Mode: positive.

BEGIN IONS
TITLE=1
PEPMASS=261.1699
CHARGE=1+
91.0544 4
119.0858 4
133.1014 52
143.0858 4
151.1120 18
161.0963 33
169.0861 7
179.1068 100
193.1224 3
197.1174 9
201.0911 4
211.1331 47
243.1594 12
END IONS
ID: C13H25O5+; most likely C13H24O5 as [M+H]+. No structure assigned. Retention 940 s.
Annotated peaks: 91.0544: C7H7+ loss of C6H18O5; 133.1014: C10H13+ loss of C3H12O5; 143.0858: C11H11+ loss of C2H14O5; 151.1120: C10H15O+ loss of C3H10O4; 161.0963: C11H13O+ loss of C2H12O4; 179.1068: C11H15O2+ loss of C2H10O3; 197.1174: C11H17O3+ loss of C2H8O2; 211.1331: C12H19O3+ loss of CH6O2; 243.1594: C13H23O4+ loss of H2O

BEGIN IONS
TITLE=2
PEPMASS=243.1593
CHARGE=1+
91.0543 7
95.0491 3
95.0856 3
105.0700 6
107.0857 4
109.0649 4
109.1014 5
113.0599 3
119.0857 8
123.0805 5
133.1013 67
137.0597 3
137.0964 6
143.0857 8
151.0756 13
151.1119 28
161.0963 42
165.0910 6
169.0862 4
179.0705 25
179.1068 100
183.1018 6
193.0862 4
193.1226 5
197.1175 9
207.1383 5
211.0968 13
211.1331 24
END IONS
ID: C13H23O4+; most likely C13H22O4 as [M+H]+. No structure assigned. Retention 940 s.
Annotated peaks: 91.0543: C7H7+ loss of C6H16O4; 105.0700: C8H9+ loss of C5H14O4; 109.0649: C7H9O+ loss of C6H14O3; 109.1014: C8H13+ loss of C5H10O4; 119.0857: C9H11+ loss of C4H12O4; 123.0805: C8H11O+ loss of C5H12O3; 133.1013: C10H13+ loss of C3H10O4; 137.0964: C9H13O+ loss of C4H10O3; 143.0857: C11H11+ loss of C2H12O4; 151.1119: C10H15O+ loss of C3H8O3; 161.0963: C11H13O+ loss of C2H10O3; 165.0910: C10H13O2+ loss of C3H10O2; 169.0862: C9H13O3+ loss of C4H10O; 179.1068: C11H15O2+ loss of C2H8O2; 183.1018: C10H15O3+ loss of C3H8O; 193.1226: C12H17O2+ loss of CH6O2; 197.1175: C11H17O3+ loss of C2H6O; 207.1383: C13H19O2+ loss of 2 H2O; 211.1331: C12H19O3+ loss of CH4O
Ranked candidates for C13H22O4 [M+H]+: dimethyl undec-3-enedioate, COC(=O)CC=CCCCCCCC(=O)OC 26%; dimethyl 5-methylidenedecanedioate, C=C(CCCCC(=O)OC)CCCC(=O)OC 5%; none of these 69%

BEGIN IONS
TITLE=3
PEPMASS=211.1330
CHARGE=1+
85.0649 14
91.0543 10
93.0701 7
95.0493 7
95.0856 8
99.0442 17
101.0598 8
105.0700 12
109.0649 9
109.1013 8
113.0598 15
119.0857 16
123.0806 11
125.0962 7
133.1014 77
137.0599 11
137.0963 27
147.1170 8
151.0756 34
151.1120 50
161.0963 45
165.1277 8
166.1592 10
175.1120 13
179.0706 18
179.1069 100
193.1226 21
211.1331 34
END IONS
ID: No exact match. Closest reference: Methyl jasmonate, CCC=CCC1C(=O)CCC1CC(=O)OC ([M+H]+ 225.1485), shifted by -14.0157 (-CH2). Ion C12H19O3+, neutral C12H18O3. Probably one CH2 fewer (demethylated form or lower homolog); the site is not known. The scaffold is a hypothesis. Co-elutes with scan 1, which gives this ion as a fragment: possibly formed in the source. Retention 941 s.
Annotated peaks: 85.0649: C5H9O+ loss of C7H10O2; 91.0543: C7H7+ loss of C5H12O3; 93.0701: C7H9+ loss of C5H10O3; 95.0493: C6H7O+ loss of C6H12O2; 95.0856: C7H11+ loss of C5H8O3; 105.0700: C8H9+ loss of C4H10O3; 109.0649: C7H9O+ loss of C5H10O2; 109.1013: C8H13+ loss of C4H6O3; 119.0857: C9H11+ loss of C3H8O3; 123.0806: C8H11O+ loss of C4H8O2; 133.1014: C10H13+ loss of C2H6O3; 137.0599: C8H9O2+ loss of C4H10O; 137.0963: C9H13O+ loss of C3H6O2; 147.1170: C11H15+ loss of CH2O2 + H2O; 151.0756: C9H11O2+ loss of C3H8O; 151.1120: C10H15O+ loss of C2H4O2; 161.0963: C11H13O+ loss of CH6O2; 165.1277: C11H17O+ loss of CH2O2; 175.1120: C12H15O+ loss of 2 H2O; 179.1069: C11H15O2+ loss of CH4O; 193.1226: C12H17O2+ loss of H2O; 211.1331: precursor

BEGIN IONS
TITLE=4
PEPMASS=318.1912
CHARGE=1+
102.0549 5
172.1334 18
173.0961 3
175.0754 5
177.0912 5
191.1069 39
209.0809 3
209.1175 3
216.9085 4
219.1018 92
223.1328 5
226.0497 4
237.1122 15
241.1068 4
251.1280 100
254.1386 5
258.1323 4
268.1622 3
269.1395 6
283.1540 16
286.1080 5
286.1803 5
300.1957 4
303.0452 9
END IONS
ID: C15H28NO6+; most likely C15H24O6 as [M+NH4]+. No structure assigned. Retention 942 s.
Annotated peaks: 172.1334: C9H18NO2+ loss of C6H10O4; 191.1069: C12H15O2+ loss of C3H13NO4; 219.1018: C13H15O3+ loss of C2H13NO3; 223.1328: C13H19O3+ loss of C2H9NO3; 237.1122: C13H17O4+ loss of C2H11NO2; 251.1280: C14H19O4+ loss of CH9NO2; 254.1386: C13H20NO4+ loss of C2H8O2; 269.1395: C14H21O5+ loss of CH7NO; 283.1540: C15H23O5+ loss of H2O + NH3

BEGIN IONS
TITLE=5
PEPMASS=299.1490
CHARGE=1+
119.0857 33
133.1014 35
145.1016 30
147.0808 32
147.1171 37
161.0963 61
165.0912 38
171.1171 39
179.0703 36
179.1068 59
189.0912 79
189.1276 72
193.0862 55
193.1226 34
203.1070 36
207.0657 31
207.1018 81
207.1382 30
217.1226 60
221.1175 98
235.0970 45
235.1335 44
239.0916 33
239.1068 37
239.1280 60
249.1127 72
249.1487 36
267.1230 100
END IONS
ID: C15H23O6+; most likely C15H22O6 as [M+H]+. No structure assigned. Retention 943 s.
Annotated peaks: 119.0857: C9H11+ loss of C6H12O6; 133.1014: C10H13+ loss of C5H10O6; 145.1016: C11H13+ loss of C4H10O6; 147.0808: C10H11O+ loss of C5H12O5; 147.1171: C11H15+ loss of C4H8O6; 161.0963: C11H13O+ loss of C4H10O5; 165.0912: C10H13O2+ loss of C5H10O4; 171.1171: C13H15+ loss of C2H8O6; 179.0703: C10H11O3+ loss of C5H12O3; 179.1068: C11H15O2+ loss of C4H8O4; 189.0912: C12H13O2+ loss of C3H10O4; 189.1276: C13H17O+ loss of C2H6O5; 193.0862: C11H13O3+ loss of C4H10O3; 193.1226: C12H17O2+ loss of C3H6O4; 203.1070: C13H15O2+ loss of C2H8O4; 207.1018: C12H15O3+ loss of C3H8O3; 207.1382: C13H19O2+ loss of C2H4O4; 217.1226: C14H17O2+ loss of CH6O4; 221.1175: C13H17O3+ loss of C2H6O3; 235.0970: C13H15O4+ loss of C2H8O2; 235.1335: C14H19O3+ loss of CH2O2 + H2O; 239.0916: C12H15O5+ loss of C3H8O; 239.1280: C13H19O4+ loss of C2H4O2; 249.1127: C14H17O4+ loss of CH6O2; 267.1230: C14H19O5+ loss of CH4O

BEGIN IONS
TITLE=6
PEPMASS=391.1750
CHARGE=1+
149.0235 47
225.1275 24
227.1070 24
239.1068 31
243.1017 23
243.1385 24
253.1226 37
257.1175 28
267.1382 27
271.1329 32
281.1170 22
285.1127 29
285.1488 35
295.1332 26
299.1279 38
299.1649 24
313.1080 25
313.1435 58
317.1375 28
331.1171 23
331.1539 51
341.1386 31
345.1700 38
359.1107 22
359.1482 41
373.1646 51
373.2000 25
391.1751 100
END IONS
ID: C21H27O7+; most likely C21H26O7 as [M+H]+. No structure assigned. Retention 944 s.
Annotated peaks: 149.0235: C8H5O3+; 225.1275: C16H17O+ loss of C5H10O6; 227.1070: C15H15O2+ loss of C6H12O5; 239.1068: C16H15O2+ loss of C5H12O5; 243.1017: C15H15O3+ loss of C6H12O4; 243.1385: C16H19O2+ loss of C5H8O5; 253.1226: C17H17O2+ loss of C4H10O5; 257.1175: C16H17O3+ loss of C5H10O4; 267.1382: C18H19O2+ loss of C3H8O5; 271.1329: C17H19O3+ loss of C4H8O4; 281.1170: C18H17O3+ loss of C3H10O4; 285.1127: C17H17O4+ loss of C4H10O3; 285.1488: C18H21O3+ loss of C3H6O4; 295.1332: C19H19O3+ loss of C2H8O4; 299.1279: C18H19O4+ loss of C3H8O3; 299.1649: C19H23O3+ loss of C2H4O4; 313.1080: C18H17O5+ loss of C3H10O2; 313.1435: C19H21O4+ loss of C2H6O3; 331.1171: C18H19O6+ loss of C3H8O; 331.1539: C19H23O5+ loss of C2H4O2; 341.1386: C20H21O5+ loss of CH6O2; 345.1700: C20H25O5+ loss of CH2O2; 373.1646: C21H25O6+ loss of H2O; 391.1751: precursor
Ranked candidates for C21H26O7 [M+H]+: COC1=CC(O)C2CC3OC(=O)CC4C(C)=C(OC)C(=O)C(C2(C)C1=O)C34C 8%; Salvinorin B, COC(=O)C1CC(O)C(=O)C2C1(C)CCC1C(=O)OC(c3ccoc3)CC12C 6%; none of these 86%

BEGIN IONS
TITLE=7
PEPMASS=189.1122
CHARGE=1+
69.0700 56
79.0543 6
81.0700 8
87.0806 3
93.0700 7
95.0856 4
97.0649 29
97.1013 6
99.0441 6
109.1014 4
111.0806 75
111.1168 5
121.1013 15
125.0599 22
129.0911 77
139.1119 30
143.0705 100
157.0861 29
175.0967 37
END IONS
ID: Ion formula C9H17O4+; adduct and structure open. Retention 945 s.
Annotated peaks: 69.0700: C5H9+ loss of C4H8O4; 79.0543: C6H7+ loss of C3H10O4; 81.0700: C6H9+ loss of C3H8O4; 93.0700: C7H9+ loss of C2H8O4; 97.0649: C6H9O+ loss of C3H8O3; 97.1013: C7H13+ loss of C2H4O4; 99.0441: C5H7O2+ loss of C4H10O2; 109.1014: C8H13+ loss of CH4O4; 111.0806: C7H11O+ loss of C2H6O3; 111.1168: C8H15+ loss of CH2O4; 125.0599: C7H9O2+ loss of C2H8O2; 129.0911: C7H13O2+ loss of C2H4O2; 143.0705: C7H11O3+ loss of C2H6O; 157.0861: C8H13O3+ loss of CH4O; 175.0967: C8H15O4+ loss of CH2

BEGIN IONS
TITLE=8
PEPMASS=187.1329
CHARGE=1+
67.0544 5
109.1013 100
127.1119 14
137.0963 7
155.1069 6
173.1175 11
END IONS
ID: Ion formula C10H19O3+; adduct and structure open. Retention 945 s.
Annotated peaks: 67.0544: C5H7+ loss of C5H12O3; 109.1013: C8H13+ loss of C2H6O3; 127.1119: C8H15O+ loss of C2H4O2; 137.0963: C9H13O+ loss of CH6O2; 155.1069: C9H15O2+ loss of CH4O; 173.1175: C9H17O3+ loss of CH2

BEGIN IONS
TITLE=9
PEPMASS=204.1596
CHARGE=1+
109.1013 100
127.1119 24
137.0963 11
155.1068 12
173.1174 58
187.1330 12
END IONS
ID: Ion formula C10H22NO3+; adduct and structure open. Retention 946 s.
Annotated peaks: 109.1013: C8H13+ loss of C2H9NO3; 127.1119: C8H15O+ loss of C2H7NO2; 137.0963: C9H13O+ loss of CH9NO2; 155.1068: C9H15O2+ loss of CH7NO; 173.1174: C9H17O3+ loss of CH5N; 187.1330: C10H19O3+ loss of NH3

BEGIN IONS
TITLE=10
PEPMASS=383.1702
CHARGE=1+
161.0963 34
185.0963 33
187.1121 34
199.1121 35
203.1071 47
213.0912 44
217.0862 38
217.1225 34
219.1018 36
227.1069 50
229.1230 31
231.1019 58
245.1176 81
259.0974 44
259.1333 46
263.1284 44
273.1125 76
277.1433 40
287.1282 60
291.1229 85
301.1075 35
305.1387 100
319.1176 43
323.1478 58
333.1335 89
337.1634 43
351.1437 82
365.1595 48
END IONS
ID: C19H27O8+; most likely C19H26O8 as [M+H]+. No structure assigned. Retention 949 s.
Annotated peaks: 161.0963: C11H13O+; 185.0963: C13H13O+ loss of C6H14O7; 187.1121: C13H15O+ loss of C6H12O7; 199.1121: C14H15O+ loss of C5H12O7; 203.1071: C13H15O2+ loss of C6H12O6; 217.0862: C13H13O3+ loss of C6H14O5; 217.1225: C14H17O2+ loss of C5H10O6; 219.1018: C13H15O3+ loss of C6H12O5; 229.1230: C15H17O2+ loss of C4H10O6; 231.1019: C14H15O3+ loss of C5H12O5; 245.1176: C15H17O3+ loss of C4H10O5; 259.1333: C16H19O3+ loss of C3H8O5; 263.1284: C15H19O4+ loss of C4H8O4; 273.1125: C16H17O4+ loss of C3H10O4; 277.1433: C16H21O4+ loss of C3H6O4; 287.1282: C17H19O4+ loss of C2H8O4; 291.1229: C16H19O5+ loss of C3H8O3; 301.1075: C17H17O5+ loss of C2H10O3; 305.1387: C17H21O5+ loss of C2H6O3; 319.1176: C17H19O6+ loss of C2H8O2; 333.1335: C18H21O6+ loss of CH6O2; 351.1437: C18H23O7+ loss of CH4O; 365.1595: C19H25O7+ loss of H2O

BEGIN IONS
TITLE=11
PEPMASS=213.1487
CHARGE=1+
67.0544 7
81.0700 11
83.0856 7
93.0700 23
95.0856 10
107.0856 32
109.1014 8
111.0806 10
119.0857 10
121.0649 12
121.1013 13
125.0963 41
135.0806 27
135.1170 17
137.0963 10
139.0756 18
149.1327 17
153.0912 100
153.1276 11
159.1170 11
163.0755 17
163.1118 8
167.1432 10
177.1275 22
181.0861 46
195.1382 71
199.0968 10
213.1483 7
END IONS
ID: C12H21O3+; most likely C12H20O3 as [M+H]+. No structure assigned. Retention 949 s.
Annotated peaks: 67.0544: C5H7+ loss of C7H14O3; 81.0700: C6H9+ loss of C6H12O3; 83.0856: C6H11+ loss of C6H10O3; 93.0700: C7H9+ loss of C5H12O3; 95.0856: C7H11+ loss of C5H10O3; 107.0856: C8H11+ loss of C4H10O3; 109.1014: C8H13+ loss of C4H8O3; 111.0806: C7H11O+ loss of C5H10O2; 119.0857: C9H11+ loss of C3H10O3; 121.1013: C9H13+ loss of C3H8O3; 125.0963: C8H13O+ loss of C4H8O2; 135.0806: C9H11O+ loss of C3H10O2; 135.1170: C10H15+ loss of C2H6O3; 137.0963: C9H13O+ loss of C3H8O2; 139.0756: C8H11O2+ loss of C4H10O; 149.1327: C11H17+ loss of CH2O2 + H2O; 153.0912: C9H13O2+ loss of C3H8O; 153.1276: C10H17O+ loss of C2H4O2; 159.1170: C12H15+ loss of 3 H2O; 163.1118: C11H15O+ loss of CH6O2; 167.1432: C11H19O+ loss of CH2O2; 177.1275: C12H17O+ loss of 2 H2O; 195.1382: C12H19O2+ loss of H2O; 213.1483: precursor

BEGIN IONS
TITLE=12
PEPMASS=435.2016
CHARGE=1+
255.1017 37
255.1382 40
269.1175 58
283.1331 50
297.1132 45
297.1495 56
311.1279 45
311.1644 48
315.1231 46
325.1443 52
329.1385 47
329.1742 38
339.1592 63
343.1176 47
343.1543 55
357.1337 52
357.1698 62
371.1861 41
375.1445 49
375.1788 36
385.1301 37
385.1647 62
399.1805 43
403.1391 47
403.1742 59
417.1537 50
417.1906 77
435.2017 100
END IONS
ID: C23H31O8+; most likely C23H30O8 as [M+H]+. No structure assigned. Retention 951 s.
Annotated peaks: 255.1017: C16H15O3+ loss of C7H16O5; 255.1382: C17H19O2+ loss of C6H12O6; 269.1175: C17H17O3+ loss of C6H14O5; 283.1331: C18H19O3+ loss of C5H12O5; 297.1495: C19H21O3+ loss of C4H10O5; 311.1644: C20H23O3+ loss of C3H8O5; 315.1231: C18H19O5+ loss of C5H12O3; 325.1443: C20H21O4+ loss of C3H10O4; 329.1385: C19H21O5+ loss of C4H10O3; 329.1742: C20H25O4+ loss of C3H6O4; 339.1592: C21H23O4+ loss of C2H8O4; 343.1543: C20H23O5+ loss of C3H8O3; 357.1337: C20H21O6+ loss of C3H10O2; 357.1698: C21H25O5+ loss of C2H6O3; 371.1861: C22H27O5+ loss of CH2O2 + H2O; 375.1445: C20H23O7+ loss of C3H8O; 385.1647: C22H25O6+ loss of CH6O2; 399.1805: C23H27O6+ loss of 2 H2O; 417.1906: C23H29O7+ loss of H2O; 435.2017: precursor

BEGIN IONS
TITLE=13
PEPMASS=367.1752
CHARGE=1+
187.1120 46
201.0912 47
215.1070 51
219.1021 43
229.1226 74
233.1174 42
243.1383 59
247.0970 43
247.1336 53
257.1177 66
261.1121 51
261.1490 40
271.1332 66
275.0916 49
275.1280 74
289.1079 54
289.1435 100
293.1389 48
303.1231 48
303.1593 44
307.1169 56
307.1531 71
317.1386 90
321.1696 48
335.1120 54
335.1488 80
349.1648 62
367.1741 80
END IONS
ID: C19H27O7+; most likely C19H26O7 as [M+H]+. No structure assigned. Retention 952 s.
Annotated peaks: 187.1120: C13H15O+ loss of C6H12O6; 201.0912: C13H13O2+ loss of C6H14O5; 215.1070: C14H15O2+ loss of C5H12O5; 219.1021: C13H15O3+ loss of C6H12O4; 229.1226: C15H17O2+ loss of C4H10O5; 233.1174: C14H17O3+ loss of C5H10O4; 243.1383: C16H19O2+ loss of C3H8O5; 247.0970: C14H15O4+ loss of C5H12O3; 247.1336: C15H19O3+ loss of C4H8O4; 257.1177: C16H17O3+ loss of C3H10O4; 261.1121: C15H17O4+ loss of C4H10O3; 261.1490: C16H21O3+ loss of C3H6O4; 271.1332: C17H19O3+ loss of C2H8O4; 275.1280: C16H19O4+ loss of C3H8O3; 289.1079: C16H17O5+ loss of C3H10O2; 289.1435: C17H21O4+ loss of C2H6O3; 293.1389: C16H21O5+ loss of C3H6O2; 303.1231: C17H19O5+ loss of C2H8O2; 303.1593: C18H23O4+ loss of CH2O2 + H2O; 317.1386: C18H21O5+ loss of CH6O2; 321.1696: C18H25O5+ loss of CH2O2; 335.1488: C18H23O6+ loss of CH4O; 349.1648: C19H25O6+ loss of H2O; 367.1741: precursor

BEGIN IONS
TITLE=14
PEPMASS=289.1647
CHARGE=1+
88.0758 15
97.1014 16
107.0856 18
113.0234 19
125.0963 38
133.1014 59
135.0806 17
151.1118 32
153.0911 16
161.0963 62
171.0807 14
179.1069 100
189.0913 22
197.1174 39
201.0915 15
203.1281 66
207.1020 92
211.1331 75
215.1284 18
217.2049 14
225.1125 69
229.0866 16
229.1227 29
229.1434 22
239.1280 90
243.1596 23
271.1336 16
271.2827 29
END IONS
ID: C14H25O6+; most likely C14H24O6 as [M+H]+. No structure assigned. Retention 954 s.
Annotated peaks: 97.1014: C7H13+ loss of C7H12O6; 107.0856: C8H11+ loss of C6H14O6; 113.0234: C5H5O3+ loss of C9H20O3; 125.0963: C8H13O+ loss of C6H12O5; 133.1014: C10H13+ loss of C4H12O6; 135.0806: C9H11O+ loss of C5H14O5; 151.1118: C10H15O+ loss of C4H10O5; 153.0911: C9H13O2+ loss of C5H12O4; 161.0963: C11H13O+ loss of C3H12O5; 171.0807: C12H11O+ loss of C2H14O5; 179.1069: C11H15O2+ loss of C3H10O4; 189.0913: C12H13O2+ loss of C2H12O4; 197.1174: C11H17O3+ loss of C3H8O3; 201.0915: C13H13O2+ loss of CH12O4; 203.1281: C10H19O4+ loss of C4H6O2; 207.1020: C12H15O3+ loss of C2H10O3; 211.1331: C12H19O3+ loss of C2H6O3; 215.1284: C11H19O4+ loss of C3H6O2; 225.1125: C12H17O4+ loss of C2H8O2; 229.1434: C12H21O4+ loss of C2H4O2; 239.1280: C13H19O4+ loss of CH6O2; 243.1596: C13H23O4+ loss of CH2O2

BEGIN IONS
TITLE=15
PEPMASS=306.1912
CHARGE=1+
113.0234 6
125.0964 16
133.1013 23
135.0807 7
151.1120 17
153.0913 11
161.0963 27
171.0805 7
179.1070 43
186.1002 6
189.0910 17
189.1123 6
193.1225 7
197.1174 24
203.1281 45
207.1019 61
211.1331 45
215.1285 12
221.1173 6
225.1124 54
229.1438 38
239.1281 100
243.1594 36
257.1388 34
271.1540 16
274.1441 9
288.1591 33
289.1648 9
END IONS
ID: C14H28NO6+; most likely C14H24O6 as [M+NH4]+. No structure assigned. Retention 955 s.
Annotated peaks: 113.0234: C5H5O3+ loss of C9H23NO3; 125.0964: C8H13O+ loss of C6H15NO5; 133.1013: C10H13+ loss of C4H15NO6; 135.0807: C9H11O+ loss of C5H17NO5; 151.1120: C10H15O+ loss of C4H13NO5; 153.0913: C9H13O2+ loss of C5H15NO4; 161.0963: C11H13O+ loss of C3H15NO5; 179.1070: C11H15O2+ loss of C3H13NO4; 189.0910: C12H13O2+ loss of C2H15NO4; 189.1123: C9H17O4+ loss of C5H11NO2; 193.1225: C12H17O2+ loss of C2H11NO4; 197.1174: C11H17O3+ loss of C3H11NO3; 203.1281: C10H19O4+ loss of C4H9NO2; 207.1019: C12H15O3+ loss of C2H13NO3; 211.1331: C12H19O3+ loss of C2H9NO3; 215.1285: C11H19O4+ loss of C3H9NO2; 221.1173: C13H17O3+ loss of CH11NO3; 225.1124: C12H17O4+ loss of C2H11NO2; 229.1438: C12H21O4+ loss of C2H7NO2; 239.1281: C13H19O4+ loss of CH9NO2; 243.1594: C13H23O4+ loss of CH5NO2; 257.1388: C13H21O5+ loss of CH7NO; 271.1540: C14H23O5+ loss of H2O + NH3

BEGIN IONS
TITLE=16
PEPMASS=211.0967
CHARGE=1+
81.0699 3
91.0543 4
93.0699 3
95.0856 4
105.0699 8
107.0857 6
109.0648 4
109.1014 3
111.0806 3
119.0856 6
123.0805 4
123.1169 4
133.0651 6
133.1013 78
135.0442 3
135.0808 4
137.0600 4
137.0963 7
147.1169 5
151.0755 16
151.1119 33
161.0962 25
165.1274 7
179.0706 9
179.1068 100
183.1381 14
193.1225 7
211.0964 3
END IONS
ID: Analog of Loliolide (CC1(C)CC(O)CC2(C)OC(=O)C=C12); mass difference +13.9793, +O -H2. Likely C11H14O4, observed as [M+H]+. The formula is firmer than the structure. Retention 956 s.
Annotated peaks: 81.0699: C6H9+ loss of C5H6O4; 91.0543: C7H7+ loss of C4H8O4; 93.0699: C7H9+ loss of C4H6O4; 95.0856: C7H11+ loss of C4H4O4; 105.0699: C8H9+ loss of C3H6O4; 107.0857: C8H11+ loss of C3H4O4; 109.0648: C7H9O+ loss of C4H6O3; 109.1014: C8H13+ loss of C3H2O4; 119.0856: C9H11+ loss of C2H4O4; 123.0805: C8H11O+ loss of C3H4O3; 123.1169: C9H15+ loss of C2O4; 133.0651: C9H9O+ loss of C2H6O3; 133.1013: C10H13+ loss of CH2O4; 135.0442: C8H7O2+ loss of C3H8O2; 135.0808: C9H11O+ loss of C2H4O3; 137.0600: C8H9O2+ loss of C3H6O2; 137.0963: C9H13O+ loss of C2H2O3; 151.0755: C9H11O2+ loss of C2H4O2; 211.0964: precursor

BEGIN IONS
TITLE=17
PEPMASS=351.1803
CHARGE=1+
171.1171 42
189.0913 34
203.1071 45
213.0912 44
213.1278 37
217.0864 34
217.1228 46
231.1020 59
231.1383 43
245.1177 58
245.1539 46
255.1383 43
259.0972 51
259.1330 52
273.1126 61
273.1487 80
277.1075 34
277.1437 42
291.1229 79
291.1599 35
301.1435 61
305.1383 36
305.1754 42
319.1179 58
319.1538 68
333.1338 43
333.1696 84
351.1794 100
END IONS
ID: C19H27O6+; most likely C19H26O6 as [M+H]+. No structure assigned. Retention 961 s.
Annotated peaks: 171.1171: C13H15+ loss of C6H12O6; 189.0913: C12H13O2+ loss of C7H14O4; 203.1071: C13H15O2+ loss of C6H12O4; 213.1278: C15H17O+ loss of C4H10O5; 217.0864: C13H13O3+ loss of C6H14O3; 217.1228: C14H17O2+ loss of C5H10O4; 231.1020: C14H15O3+ loss of C5H12O3; 231.1383: C15H19O2+ loss of C4H8O4; 245.1177: C15H17O3+ loss of C4H10O3; 245.1539: C16H21O2+ loss of C3H6O4; 255.1383: C17H19O2+ loss of C2H8O4; 259.1330: C16H19O3+ loss of C3H8O3; 273.1126: C16H17O4+ loss of C3H10O2; 273.1487: C17H21O3+ loss of C2H6O3; 277.1075: C15H17O5+ loss of C4H10O; 277.1437: C16H21O4+ loss of C3H6O2; 291.1229: C16H19O5+ loss of C3H8O; 291.1599: C17H23O4+ loss of C2H4O2; 301.1435: C18H21O4+ loss of CH6O2; 305.1383: C17H21O5+ loss of C2H6O; 305.1754: C18H25O4+ loss of CH2O2; 319.1538: C18H23O5+ loss of CH4O; 333.1696: C19H25O5+ loss of H2O; 351.1794: precursor

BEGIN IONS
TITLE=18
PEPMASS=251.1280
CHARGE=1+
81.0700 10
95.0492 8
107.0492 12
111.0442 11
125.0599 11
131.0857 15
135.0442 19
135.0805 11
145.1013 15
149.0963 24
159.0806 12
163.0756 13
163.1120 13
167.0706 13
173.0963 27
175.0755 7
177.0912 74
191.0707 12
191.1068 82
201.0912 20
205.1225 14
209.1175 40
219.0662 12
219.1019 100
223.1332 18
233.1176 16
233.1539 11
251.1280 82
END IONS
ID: Ion formula C14H19O4+; adduct and structure open. Retention 961 s.
Annotated peaks: 81.0700: C6H9+ loss of C8H10O4; 95.0492: C6H7O+ loss of C8H12O3; 107.0492: C7H7O+ loss of C7H12O3; 111.0442: C6H7O2+ loss of C8H12O2; 125.0599: C7H9O2+ loss of C7H10O2; 131.0857: C10H11+ loss of C4H8O4; 135.0442: C8H7O2+ loss of C6H12O2; 135.0805: C9H11O+ loss of C5H8O3; 145.1013: C11H13+ loss of C3H6O4; 149.0963: C10H13O+ loss of C4H6O3; 159.0806: C11H11O+ loss of C3H8O3; 163.0756: C10H11O2+ loss of C4H8O2; 163.1120: C11H15O+ loss of C3H4O3; 167.0706: C9H11O3+ loss of C5H8O; 173.0963: C12H13O+ loss of C2H6O3; 175.0755: C11H11O2+ loss of C3H8O2; 177.0912: C11H13O2+ loss of C3H6O2; 191.0707: C11H11O3+ loss of C3H8O; 191.1068: C12H15O2+ loss of C2H4O2; 201.0912: C13H13O2+ loss of CH6O2; 205.1225: C13H17O2+ loss of CH2O2; 209.1175: C12H17O3+ loss of C2H2O; 219.1019: C13H15O3+ loss of CH4O; 223.1332: C13H19O3+ loss of CO; 233.1176: C14H17O3+ loss of H2O; 251.1280: precursor

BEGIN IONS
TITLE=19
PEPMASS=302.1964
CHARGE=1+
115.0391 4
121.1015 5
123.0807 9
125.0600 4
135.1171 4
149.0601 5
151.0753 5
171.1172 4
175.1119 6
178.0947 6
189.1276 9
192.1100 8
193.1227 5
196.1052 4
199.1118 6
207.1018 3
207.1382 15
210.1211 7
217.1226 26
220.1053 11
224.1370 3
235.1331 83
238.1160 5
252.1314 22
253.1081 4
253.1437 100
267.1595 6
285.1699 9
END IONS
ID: C15H28NO5+; most likely C15H24O5 as [M+NH4]+. No structure assigned. Retention 962 s.
Annotated peaks: 115.0391: C5H7O3+ loss of C10H21NO2; 121.1015: C9H13+ loss of C6H15NO5; 123.0807: C8H11O+ loss of C7H17NO4; 149.0601: C9H9O2+ loss of C6H19NO3; 151.0753: C9H11O2+ loss of C6H17NO3; 171.1172: C13H15+ loss of C2H13NO5; 175.1119: C12H15O+ loss of C3H13NO4; 189.1276: C13H17O+ loss of C2H11NO4; 193.1227: C12H17O2+ loss of C3H11NO3; 199.1118: C14H15O+ loss of CH13NO4; 207.1382: C13H19O2+ loss of C2H9NO3; 217.1226: C14H17O2+ loss of CH11NO3; 235.1331: C14H19O3+ loss of CH9NO2; 253.1437: C14H21O4+ loss of CH7NO; 267.1595: C15H23O4+ loss of H2O + NH3; 285.1699: C15H25O5+ loss of NH3

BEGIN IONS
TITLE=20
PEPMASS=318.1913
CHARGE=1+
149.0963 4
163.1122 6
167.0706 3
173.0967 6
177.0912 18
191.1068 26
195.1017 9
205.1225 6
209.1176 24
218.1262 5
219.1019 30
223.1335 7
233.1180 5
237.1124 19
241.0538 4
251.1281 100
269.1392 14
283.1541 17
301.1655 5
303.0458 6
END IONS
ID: C15H28NO6+; most likely C15H24O6 as [M+NH4]+. No structure assigned. Retention 963 s.
Annotated peaks: 149.0963: C10H13O+ loss of C5H15NO5; 163.1122: C11H15O+ loss of C4H13NO5; 173.0967: C12H13O+ loss of C3H15NO5; 191.1068: C12H15O2+ loss of C3H13NO4; 205.1225: C13H17O2+ loss of C2H11NO4; 209.1176: C12H17O3+ loss of C3H11NO3; 219.1019: C13H15O3+ loss of C2H13NO3; 223.1335: C13H19O3+ loss of C2H9NO3; 233.1180: C14H17O3+ loss of CH11NO3; 237.1124: C13H17O4+ loss of C2H11NO2; 251.1281: C14H19O4+ loss of CH9NO2; 269.1392: C14H21O5+ loss of CH7NO; 283.1541: C15H23O5+ loss of H2O + NH3; 301.1655: C15H25O6+ loss of NH3

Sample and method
Source given for the study: environmental samples
Preparation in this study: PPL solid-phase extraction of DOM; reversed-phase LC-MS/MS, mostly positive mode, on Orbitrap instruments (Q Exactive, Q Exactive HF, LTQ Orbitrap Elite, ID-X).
Material: algae extract 45% in marine DOM
Method: laboratory 24
Extract: PPL solid-phase extraction
Data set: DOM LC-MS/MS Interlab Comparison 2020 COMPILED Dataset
